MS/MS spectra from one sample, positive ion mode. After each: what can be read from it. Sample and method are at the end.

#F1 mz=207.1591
30-100%: 89.060 [C4H9O2+]
5-30%: 101.096 [C6H13O+],133.086 [C6H13O3+],151.097 [C6H15O4+],83.086 [C6H11+]
0-5%: 107.070 [C4H11O3+],145.122
-> Ion formula C10H23O4+; adduct and structure open. Likely class: Organooxygen compounds. Confidence 1.00. It comes off at 320 s.

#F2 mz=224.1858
30-100%: 89.060 [C4H9O2+ from *CCOCCO],207.159 [C10H23O4+],151.097 [C6H15O4+ from *OCCOCCOCCO],133.086
5-30%: 192.102,101.096 [C6H13O+ from *CCOCCCC],145.122 [C8H17O2+ from *CCOCCOCCCC],113.964,141.959
0-5%: 159.970,83.086 [C6H11+],107.070 [C4H11O3+ from *OCCOCCO],96.044
-> Triethylene glycol monobutyl ether, CCCCOCCOCCOCCO; C10H22O4, [M+NH4]+. No standard was run. Likely class: Organooxygen compounds. Confidence 0.97. It comes off at 320 s.
Possible structures for C10H22O4 [M+NH4]+ (probability): Triethylene glycol monobutyl ether, CCCCOCCOCCOCCO: 97%; none of these: 3%

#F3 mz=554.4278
30-100%: 114.091 [C6H12NO+],554.428 [C29H56N5O5+ precursor]
5-30%: 227.176 [C12H23N2O2+],340.259 [C18H34N3O3+],228.160 [C12H22NO3+],341.243 [C18H33N2O4+],357.286 [C18H37N4O3+],209.165 [C12H21N2O+],453.343 [C24H45N4O4+],224.125 [C7H18N3O5+],452.360 [C24H46N5O3+],170.117 [C9H16NO2+],226.191 [C12H24N3O+],454.327 [C24H44N3O5+],339.275 [C18H35N4O2+],244.202 [C12H26N3O2+]
0-5%: 536.418 [C29H54N5O4+],483.163,113.107 [C6H13N2+],202.145,344.184,205.083
-> Likely formula C29H55N5O5 ([M+H]+, ion C29H56N5O5+). Confidence 0.95. It comes off at 334 s.

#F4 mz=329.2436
30-100%: 114.091 [C6H12NO+]
5-30%: 228.160 [C12H22NO3+],329.243 [C17H33N2O4+ precursor],245.186 [C12H25N2O3+],132.102 [C6H14NO2+],227.176 [C12H23N2O2+]
0-5%: 311.233 [C17H31N2O3+],197.165
-> Likely formula C17H32N2O4 ([M+H]+, ion C17H33N2O4+). Likely class: Fatty Acyls. Confidence 0.97. It comes off at 338 s.
Possible structures for C17H32N2O4 [M+H]+ (probability): CCCCC(=O)NCCCCCC(=O)NCCCCCC(=O)O (in silico): 10%; CC(C)CC(=O)NCCCCCC(=O)NCCCCCC(=O)O (in silico): 5%; none of these: 85%

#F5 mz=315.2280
30-100%: 114.091 [C6H12NO+]
5-30%: 214.144 [C11H20NO3+],315.230 [C16H31N2O4+ precursor],101.060 [C5H9O2+],231.170 [C11H23N2O3+],118.086 [C5H12NO2+]
0-5%: 86.060 [C4H8NO+],283.201,213.160
-> Likely formula C16H30N2O4 ([M+H]+, ion C16H31N2O4+). Likely class: Fatty Acyls. Confidence 0.95. It comes off at 345 s.

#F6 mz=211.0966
30-100%: 149.060 [C9H9O2+],105.034 [C7H5O+]
5-30%: 107.086 [C8H11+],105.070 [C8H9+],175.148,151.112,193.158,211.095 [C11H15O4+ precursor],135.117,119.086 [C9H11+]
0-5%: 133.101 [C10H13+],123.080,81.070 [C6H9+],109.065 [C7H9O+],95.050 [C6H7O+],95.086,153.054,123.117,151.076,111.081,109.101,125.096
-> Likely formula C11H14O4 ([M+H]+, ion C11H15O4+). Likely class: Benzene and substituted derivatives. Confidence 0.99. It comes off at 347 s.
Possible structures for C11H14O4 [M+H]+ (probability): 2-(2-Hydroxyethoxy)ethyl benzoate, O=C(OCCOCCO)c1ccccc1: 37%; none of these: 63%

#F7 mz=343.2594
30-100%: 114.091 [C6H12NO+]
5-30%: 343.259 [C18H35N2O4+ precursor],242.175 [C13H24NO3+],259.202 [C13H27N2O3+],146.118 [C7H16NO2+],129.091 [C7H13O2+],241.191 [C13H25N2O2+]
0-5%: 228.160 [C12H22NO3+],311.233
-> Likely formula C18H34N2O4 ([M+H]+, ion C18H35N2O4+). Likely class: Fatty Acyls. Confidence 1.00. It comes off at 409 s.

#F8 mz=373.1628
30-100%: 373.162 [C19H26NaO6+ precursor]
5-30%: 355.153 [C19H24NaO5+],123.042 [C5H8NaO2+]
0-5%: 355.190,95.086 [C7H11+],332.153,209.078 [C9H14NaO4+],97.065 [C6H9O+],175.113 [C12H15O+],253.123 [C17H17O2+],159.117 [C12H15+],185.133 [C14H17+],311.163,111.081 [C7H11O+],309.150,137.096 [C9H13O+],221.134,131.086 [C10H11+],159.081 [C11H11O+],337.143,189.089 [C10H14NaO2+],169.101 [C13H13+]
-> Likely formula C19H26O6 ([M+Na]+, ion C19H26NaO6+). Confidence 0.94. It comes off at 423 s.
Possible structures for C19H26O6 [M+Na]+ (probability): gibberellin A2, CC1(O)CC23CC1CCC2C12CCC(O)C(C)(C(=O)O1)C2C3C(=O)O: 42%; CC1=C2C(O)C3(C)C(C)CCC(O)C34CC23OC1CC3(CO)C(=O)O4: 5%; Eurycolactone E, CC1=CC(O)C(O)C2(C)C1CC(=O)C1(C)C3C(=O)OC(C3C)C(O)C12: 4%; none of these: 49%

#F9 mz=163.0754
30-100%: 105.034 [C7H5O+]
5-30%: 163.075 [C10H11O2+ precursor],140.030
0-5%: 139.982,95.049
-> Ion formula C10H11O2+; adduct and structure open. Confidence 1.00. It comes off at 444 s.

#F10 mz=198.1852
30-100%: 91.054 [C7H7+]
5-30%: 198.185 [C12H24NO+ precursor],133.968,151.979,97.065 [C6H9O+],83.086 [C6H11+],109.101 [C8H13+],107.086 [C8H11+],81.070 [C6H9+],163.149 [C12H19+],115.957,181.100,135.117 [C10H15+],144.966,181.158 [C12H21O+],152.143 [C10H18N+],121.102 [C9H13+],99.044,138.100,94.962
-> Ion formula C12H24NO+; adduct and structure open. Confidence 0.99. It comes off at 445 s.

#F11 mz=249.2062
30-100%: 115.112 [C7H15O+],173.154 [C10H21O2+],117.091 [C6H13O2+]
5-30%: 213.031,191.068,231.042,189.127,161.132 [C12H17+],177.031,231.138,133.101 [C10H13+],189.091,203.143,97.101 [C7H13+],147.118 [C11H15+],145.102,231.210,121.101 [C9H13+],231.101,107.085 [C8H11+],203.106,217.087
-> Likely formula C13H28O4 ([M+H]+, ion C13H29O4+). Likely class: Organooxygen compounds. Confidence 0.96. It comes off at 486 s.

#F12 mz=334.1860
30-100%: 97.065 [C6H9O+],113.060 [C6H9O2+],101.060 [C5H9O2+],115.075 [C6H11O2+],99.044 [C5H7O2+],109.065 [C7H9O+]
5-30%: 123.080,95.086 [C7H11+],131.070 [C6H11O3+],111.081 [C7H11O+],317.175,169.086 [C9H13O3+],93.070 [C7H9+],79.055 [C6H7+],85.028 [C4H5O2+],81.070 [C6H9+],111.044 [C6H7O2+],137.096 [C9H13O+],299.164,317.137,149.060 [C9H9O2+],125.059 [C7H9O2+]
-> Likely formula C15H24O7 ([M+NH4]+, ion C15H28NO7+). Confidence 0.91. It comes off at 496 s.

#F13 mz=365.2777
30-100%: 365.278 [C19H38N2NaO3+ precursor],307.272 [C17H36N2NaO+],262.214 [C15H29NNaO+],126.053 [C4H9NNaO2+]
5-30%: 240.232 [C15H30NO+]
0-5%: 123.042 [C5H8NaO2+],193.083 [C9H14NaO3+],307.153,95.086 [C7H11+],347.186,163.074,237.111,305.172
-> Lauramidopropyl betaine, CCCCCCCCCCCC(=O)NCCC[N+](C)(C)CC(=O)[O-] or a close isomer (C19H38N2O3, [M+Na]+). Likely class: Carboxylic acids and derivatives. Confidence 0.92. It comes off at 514 s.
Possible structures for C19H38N2O3 [M+Na]+ (probability): Lauramidopropyl betaine, CCCCCCCCCCCC(=O)NCCC[N+](C)(C)CC(=O)[O-]: 92%; none of these: 8%

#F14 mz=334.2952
30-100%: 334.295 [C18H40NO4+ precursor],242.248 [C15H32NO+]
5-30%: 97.065 [C6H9O+],286.274 [C17H36NO2+],88.076 [C4H10NO+],101.060 [C5H9O2+]
0-5%: 113.060 [C6H9O2+],166.108 [C6H16NO4+],109.065 [C7H9O+],115.075 [C6H11O2+],95.086 [C7H11+],86.060 [C4H8NO+],123.080,99.044 [C5H7O2+],104.070 [C4H10NO2+],111.080 [C7H11O+],132.102 [C6H14NO2+],169.086,81.070 [C6H9+],131.070 [C6H11O3+],317.175,299.164
-> Ion formula C18H40NO4+; adduct and structure open. Confidence 0.98. It comes off at 534 s.

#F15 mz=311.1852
30-100%: 209.117 [C12H17O3+],237.112 [C13H17O4+]
5-30%: 255.123 [C13H19O5+],123.042,311.184 [C17H27O5+ precursor],153.054 [C8H9O3+],181.084,293.174 [C17H25O4+],193.084
0-5%: 179.068,137.057,191.107 [C12H15O2+],111.044 [C6H7O2+],181.049 [C9H9O4+]
-> Ion formula probably C17H27O5+. Confidence 0.83. It comes off at 556 s.

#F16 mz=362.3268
30-100%: 362.327 [C20H44NO4+ precursor]
5-30%: 120.102 [C5H14NO2+],99.044 [C5H7O2+],97.065 [C6H9O+],102.091 [C5H12NO+],113.060 [C6H9O2+],101.060 [C5H9O2+]
0-5%: 111.081 [C7H11O+],123.080,90.977,88.076 [C4H10NO+],95.086 [C7H11+],85.065 [C5H9O+],115.076 [C6H11O2+],93.070 [C7H9+],75.044 [C3H7O2+],318.300 [C18H40NO3+],95.049 [C6H7O+],158.964,137.096 [C9H13O+],131.070 [C6H11O3+],132.102 [C6H14NO2+]
-> Likely formula C20H44NO4 ([M]+, ion C20H44NO4+). Confidence 0.95. It comes off at 570 s.

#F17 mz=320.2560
30-100%: 320.256 [C18H35NNaO2+ precursor],97.065 [C6H9O+]
5-30%: 279.120,113.060 [C6H9O2+],123.081,115.075 [C6H11O2+],101.060 [C5H9O2+],99.080 [C6H11O+],99.044 [C5H7O2+],109.065 [C7H9O+],95.085 [C7H11+],127.075 [C7H11O2+],125.060 [C7H9O2+],85.065 [C5H9O+],139.075 [C8H11O2+],85.029 [C4H5O2+],109.101 [C8H13+],81.070 [C6H9+],169.086,111.080 [C7H11O+]
0-5%: 107.085 [C8H11+],137.096 [C9H13O+]
-> Ion formula C18H35NNaO2+; adduct and structure open. Likely class: Fatty Acyls. This ion alone may not settle the call. Confidence 0.98. It comes off at 634 s.

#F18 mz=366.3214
30-100%: 89.060,195.123 [C8H19O5+],133.086,349.295 [C19H41O5+]
5-30%: 85.101 [C6H13+],177.112,151.097 [C6H15O4+],107.070 [C4H11O3+]
0-5%: 97.065 [C6H9O+],243.231
-> Likely formula C19H40O5 ([M+NH4]+, ion C19H44NO5+). Likely class: Organooxygen compounds. Confidence 0.98. It comes off at 641 s.
Possible structures for C19H40O5 [M+NH4]+ (probability): 2-[2-[2-(2-undecoxyethoxy)ethoxy]ethoxy]ethanol, CCCCCCCCCCCOCCOCCOCCOCCO: 49%; none of these: 51%

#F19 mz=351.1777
30-100%: 351.178 [C17H28NaO6+ precursor],293.136 [C14H22NaO5+]
5-30%: 235.094 [C11H16NaO4+],123.042 [C5H8NaO2+],109.101 [C8H13+],179.068 [C8H12NaO3+],95.085 [C7H11+],233.115 [C12H18NaO3+],237.110 [C11H18NaO4+],151.148 [C11H19+],151.096 [C6H15O4+],193.084 [C9H14NaO3+],291.156 [C15H24NaO4+]
0-5%: 123.117 [C9H15+],89.060 [C4H9O2+],123.081,251.125 [C12H20NaO4+],121.101 [C9H13+],107.085,195.099,179.106,291.120
-> Ion formula C17H28NaO6+; adduct and structure open. Confidence 0.91. It comes off at 662 s.

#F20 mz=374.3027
30-100%: 374.303 [C22H41NNaO2+ precursor]
5-30%: 97.065 [C6H9O+],95.086 [C7H11+],123.081,99.044 [C5H7O2+],109.101 [C8H13+],109.065 [C7H9O+],113.060 [C6H9O2+],111.080 [C7H11O+],121.101 [C9H13+],123.117 [C9H15+],169.086,101.060 [C5H9O2+],81.070 [C6H9+],107.086 [C8H11+],111.044 [C6H7O2+],137.096 [C9H13O+],93.070 [C7H9+],153.091 [C9H13O2+],115.075 [C6H11O2+],125.096 [C8H13O+],127.075 [C7H11O2+]
-> Ion formula C22H41NNaO2+; adduct and structure open. This ion alone may not settle the call. Confidence 0.90. It comes off at 663 s.

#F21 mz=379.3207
30-100%: 379.321 [C24H43O3+ precursor],109.101 [C8H13+]
5-30%: 123.117 [C9H15+],95.086 [C7H11+],321.131,83.086 [C6H11+],149.133 [C11H17+],97.101 [C7H13+],151.148 [C11H19+],137.132 [C10H17+],109.065 [C7H9O+],121.101 [C9H13+],137.096 [C9H13O+],107.086 [C8H11+],97.065 [C6H9O+],85.065 [C5H9O+],123.081,113.060 [C6H9O2+],135.117 [C10H15+],361.310 [C24H41O2+],81.070 [C6H9+],111.117 [C8H15+]
-> Ion formula probably C24H43O3+. Confidence 0.82. It comes off at 667 s.

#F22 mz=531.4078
30-100%: 105.001 [C3H5O2S+]
5-30%: 123.042,85.101 [C6H13+],345.209 [C18H33O4S+],97.101 [C7H13+],111.117 [C8H15+],123.011 [C3H7O3S+],137.058,77.006 [C2H5OS+]
0-5%: 83.086 [C6H11+],197.078,193.084,181.083
-> Likely formula C30H58O5S ([M+H]+, ion C30H59O5S+). Likely class: Carboxylic acids and derivatives. Confidence 0.94. It comes off at 675 s.
Possible structures for C30H58O5S [M+H]+ (probability): Didodecyl 3,3'-sulphinylbispropionate, CCCCCCCCCCCCOC(=O)CC[S+]([O-])CCC(=O)OCCCCCCCCCCCC: 30%; CCCCCCCCCCCCOC(=O)CCSCCC(=O)OCCCCCCC(O)CCCCC: 4%; CCCCCCCCCCCCOC(=O)CCSCC(O)C(=O)OCCCCCCCCCCCC: 3%; CCCCCCCCCCCCOC(=O)CCSCCC(=O)OCCCCCCCCCCCCO (in silico): 3%; none of these: 60%

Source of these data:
Source given for the study: environmental samples
Instrument: Q Exactive
Preparation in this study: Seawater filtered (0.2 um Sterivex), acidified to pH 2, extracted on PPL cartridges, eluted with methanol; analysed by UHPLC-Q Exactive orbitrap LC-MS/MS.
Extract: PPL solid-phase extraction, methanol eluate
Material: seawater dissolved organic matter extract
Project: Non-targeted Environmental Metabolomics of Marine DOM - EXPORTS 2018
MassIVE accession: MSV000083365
